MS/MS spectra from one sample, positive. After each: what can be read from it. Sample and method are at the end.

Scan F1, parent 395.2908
58.0656	4	C3H8N+
67.0547	10	C5H7+
69.0704	3
70.0655	100	C4H8N+
81.0702	11	C6H9+
87.0919	51	C4H11N2+
88.0759	15	C4H10NO+
93.0701	2
95.0858	4	C7H11+
105.1026	3
109.1014	4	C8H13+
123.1168	4
129.0705	3
145.1014	2
147.0803	6	C10H11O+
151.0756	7	C9H11O2+
157.1017	2
161.0964	2
163.0757	6	C10H11O2+
171.1170	4
175.0756	7	C11H11O2+
175.1126	3
180.1022	2
185.1330	3
203.1077	3
227.1795	6
245.1904	12	C17H25O+
255.1742	5
273.1851	7
330.2431	23	C21H32NO2+
331.2462	2
359.2699	39	C22H35N2O2+
360.2509	6
377.2806	51	C22H37N2O3+
378.2831	5
395.2937	17	precursor
Composition C22H39N2O4+; not identified further. tR 4.4 min.

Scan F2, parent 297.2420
55.0548	13	C4H7+
67.0546	49	C5H7+
69.0703	30	C5H9+
71.0495	9	C4H7O+
79.0545	16	C6H7+
81.0701	83	C6H9+
83.0857	15	C6H11+
85.0649	10	C5H9O+
91.0543	6	C7H7+
93.0700	26	C7H9+
95.0856	89	C7H11+
97.0649	10	C6H9O+
97.1013	17	C7H13+
105.0700	7	C8H9+
107.0856	23	C8H11+
109.1013	56	C8H13+
119.0857	10	C9H11+
121.1013	33	C9H13+
123.1169	30	C9H15+
125.0963	7	C8H13O+
131.0856	9	C10H11+
133.1013	12	C10H13+
135.1169	27	C10H15+
137.1326	13	C10H17+
139.1119	10	C9H15O+
145.1013	7	C11H13+
147.1169	13	C11H15+
149.1327	12	C11H17+
161.1327	12	C12H17+
173.1323	11
187.1483	7
243.2109	15	C18H27+
261.2215	45	C18H29O+
279.2319	100	C18H31O2+
280.2354	9
297.2426	14	precursor
Composition C18H33O3+; not identified further. tR 4.3 min.

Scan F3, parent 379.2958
67.0545	7	C5H7+
69.0703	3	C5H9+
70.0654	8	C4H8N+
72.0812	50	C4H10N+
73.0653	2
79.0546	2
81.0702	11	C6H9+
87.0916	2
91.0543	2
93.0700	2	C7H9+
95.0856	13	C7H11+
97.0649	3	C6H9O+
98.0602	2
109.1015	8	C8H13+
113.0598	3	C6H9O2+
119.0857	5	C9H11+
121.1015	2
123.1164	2	C9H15+
133.1015	2	C10H13+
137.0961	2
142.0877	2
145.1016	2	C11H13+
147.0807	2
152.1074	2
153.1021	2
154.0861	2	C8H12NO2+
161.1325	2
169.1019	2
171.1176	2	C13H15+
194.1185	2	C11H16NO2+
245.1900	7	C17H25O+
255.1746	5
344.2610	14
361.2859	18	C22H37N2O2+
362.2687	17	C22H36NO3+
379.2963	100	precursor
C22H39N2O3+; most likely C22H38N2O3 as [M+H]+. No structure assigned. tR 4.4 min.

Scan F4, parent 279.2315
55.0547	10	C4H7+
67.0546	62	C5H7+
69.0702	26	C5H9+
71.0495	7	C4H7O+
79.0544	15	C6H7+
81.0700	95	C6H9+
83.0856	15	C6H11+
85.0649	7	C5H9O+
91.0542	8	C7H7+
93.0699	29	C7H9+
95.0855	97	C7H11+
97.0648	8	C6H9O+
97.1012	11	C7H13+
105.0699	9	C8H9+
107.0855	25	C8H11+
109.1012	58	C8H13+
111.0804	6	C7H11O+
119.0855	12	C9H11+
121.1012	32	C9H13+
123.1168	31	C9H15+
131.0856	10	C10H11+
133.1012	13	C10H13+
135.1168	28	C10H15+
137.1325	15	C10H17+
145.1013	8	C11H13+
147.1169	16	C11H15+
149.1326	13	C11H17+
151.1483	5	C11H19+
159.1169	8
161.1326	14	C12H17+
163.1482	6	C12H19+
173.1323	10
187.1480	7
243.2108	15	C18H27+
261.2213	36	C18H29O+
279.2317	100	precursor
Composition C18H31O2+; not identified further. Class: Fatty Acyls. tR 4.3 min.

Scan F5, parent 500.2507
85.0286	4
95.0856	3
126.0221	29
127.0265	3
128.0179	7
131.0339	2
141.0183	13	C6H5O4+
151.0756	100	C9H11O2+
152.0790	4
159.1171	3
163.0757	4	C10H11O2+
175.0756	13	C11H11O2+
177.0914	5	C11H13O2+
191.1069	36	C12H15O2+
203.1069	6	C13H15O2+
208.0638	2
209.1330	2
215.1069	3
217.0862	4
227.1444	2
247.0965	3
261.1850	4
271.1694	16	C18H23O2+
289.1799	55	C18H25O3+
290.1832	5
291.0862	4
307.1902	9	C18H27O4+
319.2418	3
320.2451	4
337.2522	4
338.2558	7
356.2690	3
372.1942	3
463.2705	7
464.2707	4
481.2822	3
C24H38NO10+; most likely C24H34O10 as [M+NH4]+. No structure assigned. tR 4.2 min.

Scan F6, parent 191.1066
105.0700	2	C8H9+
107.0856	1	C8H11+
111.0443	5	C6H7O2+
119.0857	1	C9H11+
121.0648	1	C8H9O+
121.1015	1
123.0804	1	C8H11O+
135.0806	15	C9H11O+
135.1171	1	C10H15+
145.1013	6	C11H13+
149.0962	1	C10H13O+
158.0728	1
163.1120	14	C11H15O+
164.1158	1
173.0963	12	C12H13O+
174.1003	1
176.0835	10	C11H12O2+•
191.1069	100	precursor
Composition C12H15O2+; not identified further. tR 4.2 min.

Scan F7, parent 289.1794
69.0703	2
81.0701	7	C6H9+
95.0856	4	C7H11+
97.1013	2
107.0858	2
109.1014	5	C8H13+
123.0810	2
135.0806	4	C9H11O+
151.0756	76	C9H11O2+
151.1104	3
152.0792	3
163.0756	7	C10H11O2+
163.1121	2
165.0913	3
173.0965	3
175.0758	4
175.1120	7	C12H15O+
177.0913	31	C11H13O2+
187.1119	2
189.0912	11	C12H13O2+
191.1069	100	C12H15O2+
192.1106	6
193.0863	2
201.0913	3
203.1069	16	C13H15O2+
205.1227	11	C13H17O2+
215.1072	9	C14H15O2+
215.1420	2
229.1228	3
231.1386	2
243.1743	2
256.1464	3
261.1853	5	C17H25O2+
271.1695	20	C18H23O2+
272.1740	2
289.1798	22	precursor
Composition C18H25O3+; not identified further. tR 4.2 min.

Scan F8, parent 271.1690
55.0547	3	C4H7+
67.0546	3	C5H7+
69.0702	6	C5H9+
81.0702	17	C6H9+
83.0856	6	C6H11+
93.0700	3	C7H9+
95.0856	16	C7H11+
105.0698	3	C8H9+
107.0856	6	C8H11+
109.1012	3	C8H13+
131.0856	3	C10H11+
143.0854	3	C11H11+
145.1012	7	C11H13+
151.0754	5	C9H11O2+
157.1015	6	C12H13+
159.1167	3	C12H15+
171.1169	3	C13H15+
177.0914	20	C11H13O2+
189.0910	13	C12H13O2+
191.1073	10	C12H15O2+
199.9903	3
201.0914	11	C13H13O2+
203.1064	7	C13H15O2+
215.1073	18	C14H15O2+
222.9820	5
225.1637	3	C17H21+
229.1230	3	C15H17O2+
239.1795	3
240.9935	3
242.1298	6	C16H18O2+•
243.1741	3	C17H23O+
253.1597	5	C18H21O+
253.1952	5
256.1465	13	C17H20O2+•
269.1230	14
271.1693	100	precursor
Composition C18H23O2+; not identified further. May be an in-source fragment of F5. tR 4.3 min.

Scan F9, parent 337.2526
81.0700	7	C6H9+
85.0651	6	C5H9O+
95.0856	3
109.1012	3
119.0856	4	C9H11+
121.1014	3
123.0804	4
133.1013	4
145.1016	4
155.0858	4
157.1013	5	C12H13+
159.1170	6	C12H15+
169.1014	4
171.1168	7	C13H15+
177.0549	8
183.1171	8	C14H15+
185.1326	4
197.1323	3
199.1486	6	C15H19+
209.1328	100	C16H17+
210.1363	8
211.1485	6	C16H19+
223.1485	7	C17H19+
225.1636	5	C17H21+
227.1435	45	C16H19O+
227.1770	4
228.1473	3
237.1652	6
241.1590	4	C17H21O+
255.1743	4	C18H23O+
263.1797	4	C20H23+
277.1948	4
293.2261	8	C22H29+
319.2422	59	C24H31+
320.2454	5
337.2527	98	precursor
Ion formula probably C24H33O+. Possibly formed in the source. tR 4.4 min.

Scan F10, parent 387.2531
81.0701	4	C6H9+
85.0286	8	C4H5O2+
85.0648	2	C5H9O+
93.0700	6	C7H9+
95.0852	3	C7H11+
107.0855	5	C8H11+
109.1013	4	C8H13+
121.1012	2	C9H13+
145.1010	3	C11H13+
157.1015	3	C12H13+
171.1174	2	C13H15+
173.0963	2	C12H13O+
175.1129	4	C12H15O+
201.1281	2	C14H17O+
209.1327	2	C16H17+
213.1279	6	C15H17O+
215.1437	3	C15H19O+
227.1437	9	C16H19O+
239.1444	5	C17H19O+
241.1588	3	C17H21O+
255.1745	2	C18H23O+
267.1752	3	C19H23O+
279.1746	2
297.1855	3	C20H25O2+
315.2083	3
323.2369	9	C23H31O+
333.2215	22	C24H29O+
341.2480	3	C23H33O2+
351.1644	9
351.2325	42	C24H31O2+
352.2363	2
367.1600	5
369.1739	13
369.2437	33	C24H33O3+
370.2501	3
387.2538	100	precursor
Composition C24H35O4+; not identified further. Class: Steroids and steroid derivatives. tR 4.3 min.

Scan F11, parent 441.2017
70.0655	3
72.0812	3
85.0287	3
86.0965	5
145.0285	25	C9H5O2+
177.0549	100	C10H9O3+
178.0586	5
248.1285	4	C14H18NO3+
265.1550	30	C14H21N2O3+
Level 3: C24H28N2O6 | [M+H]+ | Diferuloyl putrescine or isomer | COc1cc(C=CC(=O)NCCCCNC(=O)C=Cc2ccc(O)c(OC)c2)ccc1O. (Benzenoids > Phenols). tR 4.2 min.

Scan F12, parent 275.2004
55.0547	3	C4H7+
67.0547	13	C5H7+
69.0701	8	C5H9+
79.0545	10	C6H7+
81.0701	14	C6H9+
83.0856	6	C6H11+
91.0544	23	C7H7+
93.0702	10	C7H9+
95.0857	9	C7H11+
105.0700	19	C8H9+
107.0492	3	C7H7O+
107.0857	14	C8H11+
109.1013	8	C8H13+
117.0701	5	C9H9+
119.0854	21	C9H11+
121.1016	12	C9H13+
125.0957	2	C8H13O+
126.0218	7
131.0857	14	C10H11+
133.1012	32	C10H13+
135.0803	8	C9H11O+
135.1171	7	C10H15+
145.1013	14	C11H13+
147.1169	19	C11H15+
149.0963	13	C10H13O+
157.1011	5	C12H13+
159.1171	10	C12H15+
161.1325	8	C12H17+
163.1117	10	C11H15O+
171.1171	3	C13H15+
173.1328	7	C13H17+
175.1116	3	C12H15O+
177.1277	7	C12H17O+
239.1808	9	C18H23+
257.1908	10	C18H25O+
275.2007	100	precursor
Composition C18H27O2+; not identified further. Class: Fatty Acyls. tR 4.2 min.

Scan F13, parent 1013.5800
70.0655	23	C4H8N+
72.0812	19	C4H10N+
78.9429	2
84.0448	4
84.0809	14	C5H10N+
86.0968	26	C5H12N+
93.1076	2
95.8989	3
101.0708	3
107.0852	3
120.0812	7	C8H10N+
126.0222	70	C2H8NO3S+
129.1025	13
136.0758	6	C8H10NO+
145.1012	3
147.1166	3
159.0920	3
187.1480	3
199.1492	7	C15H19+
208.0642	18	C7H14NO4S+
209.1329	15
213.1638	4
227.1431	17	C16H19O+
319.2416	27
337.2534	49
338.2563	6
355.2643	3
462.2683	100	C26H40NO4S+
463.2701	23
480.2801	33
498.2881	4
Composition C52H89N2O13S2+; not identified further. Another ion of the same compound would help confirm this. tR 4.4 min.

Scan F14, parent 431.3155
67.0547	8	C5H7+
69.0702	8	C5H9+
76.0399	6
81.0703	34	C6H9+
86.0966	6
93.0702	13	C7H9+
95.0856	41	C7H11+
105.0701	15	C8H9+
107.0856	19	C8H11+
109.1012	22	C8H13+
119.0857	22	C9H11+
121.1011	15	C9H13+
125.0967	5	C8H13O+
133.1015	16	C10H13+
135.1171	13	C10H15+
139.1120	7	C9H15O+
145.1012	19	C11H13+
146.0270	37
147.1169	19	C11H15+
149.1329	7	C11H17+
159.1170	33	C12H15+
161.1331	34	C12H17+
162.1129	71
171.1169	7	C13H15+
173.1188	11
173.1332	22	C13H17+
175.1485	8	C13H19+
185.1327	6	C14H17+
187.1498	8
213.1646	8	C16H21+
255.2112	17	C19H27+
293.2114	16	C18H29O3+
395.2959	30	C27H39O2+
413.3058	100	C27H41O3+
414.2330	7
431.3182	36	precursor
Composition C27H43O4+; not identified further. tR 4.3 min.

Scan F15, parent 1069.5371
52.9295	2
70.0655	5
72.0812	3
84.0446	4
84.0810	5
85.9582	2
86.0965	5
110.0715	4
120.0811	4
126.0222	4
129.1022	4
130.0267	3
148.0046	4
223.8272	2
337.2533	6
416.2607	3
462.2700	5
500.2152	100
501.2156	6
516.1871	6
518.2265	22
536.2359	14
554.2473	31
Unknown. tR 4.1 min.

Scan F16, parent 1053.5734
70.0654	7	C4H8N+
72.0813	3
84.0809	6	C5H10N+
86.0966	7	C5H12N+
120.0811	4	C8H10N+
129.1024	6
148.0041	100
337.2534	5
359.2349	5
377.2459	5
395.2564	26
413.2669	34
484.2498	23
500.2133	4
502.2612	24
520.2707	23
538.2817	48
539.2856	5
Composition C52H90N2NaO14S2+; not identified further. Class: Steroids and steroid derivatives. tR 4.3 min.
Candidates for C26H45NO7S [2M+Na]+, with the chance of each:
- Taurocholic acid, CC(CCC(=O)NCCS(=O)(=O)O)C1CCC2C3C(O)CC4CC(O)CCC4(C)C3CC(O)C12C 0.30
- taurohyocholic acid, CC(CCC(=O)NCCS(=O)(=O)O)C1CCC2C3C(O)C(O)C4CC(O)CCC4(C)C3CCC12C 0.06
- CC(CCC(=O)NCCS(=O)(=O)O)C1CCC2C3(O)CCC4CC(O)CCC4(C)C3CC(O)C12C 0.03
- something else 0.61

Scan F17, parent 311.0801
68.0498	4
81.0702	2
92.0497	14	C6H6N+
95.0856	2
108.0445	35	C6H6NO+
109.1013	2
110.0603	3	C6H8NO+
139.1117	4
154.0615	2	C6H8N3O2+
155.0690	6
156.0116	71	C6H6NO2S+
156.0770	90	C6H10N3O2+
173.0588	3
218.0230	13	C6H8N3O4S+
230.0803	2
236.0326	2
245.1033	23	C12H13N4O2+
293.2112	3
311.0807	100	precursor
Level 2: Sulfadimethoxine | C12H14N4O4S | [M+H]+ | COc1cc(NS(=O)(=O)c2ccc(N)cc2)nc(OC)n1. Compound class: Benzene and substituted derivatives. tR 4.2 min.

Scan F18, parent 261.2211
55.0549	3	C4H7+
67.0546	12	C5H7+
69.0703	5	C5H9+
71.0494	2	C4H7O+
79.0545	11	C6H7+
81.0701	21	C6H9+
83.0857	4	C6H11+
91.0543	6	C7H7+
93.0700	21	C7H9+
95.0856	21	C7H11+
97.0648	2	C6H9O+
97.1013	3	C7H13+
99.0804	2	C6H11O+
105.0701	9	C8H9+
107.0857	20	C8H11+
109.1013	12	C8H13+
117.0699	3	C9H9+
119.0857	9	C9H11+
121.1013	28	C9H13+
123.1170	4	C9H15+
131.0857	10	C10H11+
133.1013	13	C10H13+
135.1169	26	C10H15+
145.1014	12	C11H13+
147.1170	15	C11H15+
149.1328	9	C11H17+
159.1170	7	C12H15+
161.1328	15	C12H17+
163.1481	5	C12H19+
173.1328	8	C13H17+
175.1483	5	C13H19+
187.1486	6	C14H19+
201.1636	2	C15H21+
243.2110	23	C18H27+
244.2141	2
261.2215	100	precursor
Composition C18H29O+; not identified further. tR 4.3 min.

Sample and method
Source: Mus musculus
Acquired on: Q Exactive
Method: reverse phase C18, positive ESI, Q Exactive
Material: jejunum
Extract: methanol-water (1:1)
Project: ABX 3D Mouse Plates 1-16
